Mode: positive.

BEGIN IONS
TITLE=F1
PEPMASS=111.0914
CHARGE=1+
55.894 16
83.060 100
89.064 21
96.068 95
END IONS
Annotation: The ion is C6H11N2+. Confidence 1.00. Retention 11.5 min.
Annotated peaks: 83.060 C4H7N2+ loss of C2H4

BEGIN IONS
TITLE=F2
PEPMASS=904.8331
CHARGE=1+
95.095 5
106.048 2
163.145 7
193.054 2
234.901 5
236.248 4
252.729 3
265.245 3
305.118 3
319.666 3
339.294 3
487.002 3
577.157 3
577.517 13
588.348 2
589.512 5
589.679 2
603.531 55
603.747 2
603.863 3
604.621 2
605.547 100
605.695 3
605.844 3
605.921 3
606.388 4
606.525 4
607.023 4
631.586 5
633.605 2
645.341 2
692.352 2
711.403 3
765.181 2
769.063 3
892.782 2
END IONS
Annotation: Lipid: TG 54:2 (C57H106O6, [M+NH4]+). Retention 11.4 min.
Annotated peaks: 577.517 C37H69O4+ | 603.531 C39H71O4+ | 605.547 C39H73O4+ | 631.586 C38H79O6+

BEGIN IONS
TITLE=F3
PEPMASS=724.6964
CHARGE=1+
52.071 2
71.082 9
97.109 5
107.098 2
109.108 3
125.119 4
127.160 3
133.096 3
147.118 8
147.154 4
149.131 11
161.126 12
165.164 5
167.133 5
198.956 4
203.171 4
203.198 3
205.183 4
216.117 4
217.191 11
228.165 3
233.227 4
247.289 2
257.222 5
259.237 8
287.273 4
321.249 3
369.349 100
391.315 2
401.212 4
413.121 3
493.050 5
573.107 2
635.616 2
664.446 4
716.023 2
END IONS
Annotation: Fragments are those of a cholesteryl ester. Mass fits CE 22:1, C49H86O2, as [M+NH4]+. The chain is known only by its carbons and double bonds. Retention 12.2 min.
Annotated peaks: 149.131 C11H17+ | 369.349 C27H45+

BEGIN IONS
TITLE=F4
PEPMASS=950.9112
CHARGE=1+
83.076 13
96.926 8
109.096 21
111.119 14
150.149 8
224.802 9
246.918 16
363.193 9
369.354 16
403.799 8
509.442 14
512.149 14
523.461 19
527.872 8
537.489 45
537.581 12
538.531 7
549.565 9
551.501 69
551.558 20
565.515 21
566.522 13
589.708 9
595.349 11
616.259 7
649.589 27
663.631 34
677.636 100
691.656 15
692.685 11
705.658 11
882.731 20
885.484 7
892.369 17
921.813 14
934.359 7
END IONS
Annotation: [M+NH4]+ of TG 57:0, C60H116O6 (rule-based lipid annotation). Retention 12.1 min.
Annotated peaks: 551.501 C35H67O4+ | 565.515 C36H69O4+ | 691.656 C45H87O4+ | 692.685 C45H90NO3+

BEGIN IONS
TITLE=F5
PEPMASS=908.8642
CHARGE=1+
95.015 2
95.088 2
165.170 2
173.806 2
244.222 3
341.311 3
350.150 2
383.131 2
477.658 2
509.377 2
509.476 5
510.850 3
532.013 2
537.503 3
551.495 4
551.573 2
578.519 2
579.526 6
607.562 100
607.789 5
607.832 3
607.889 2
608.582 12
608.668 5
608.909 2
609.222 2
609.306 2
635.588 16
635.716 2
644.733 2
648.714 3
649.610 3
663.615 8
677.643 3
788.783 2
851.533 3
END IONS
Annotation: triacylglycerol; TG 54:0; C57H110O6; [M+NH4]+. Only the total of carbons and double bonds is known. Retention 11.9 min.
Annotated peaks: 607.562 C39H75O4+ | 608.668 C41H86NO+

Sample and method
Preparation in this study: Urine frozen at -80 C; analysed by Q-TOF LC-MS/MS in positive mode; pooled group samples injected at two volumes.
Run type: pooled QC
Method: Q-TOF LC-MS/MS positive mode
Project: Metabolomics Workbench ST000329 - GNPS - Minimal change disease and focal segmental sclerosis in urine
Accession: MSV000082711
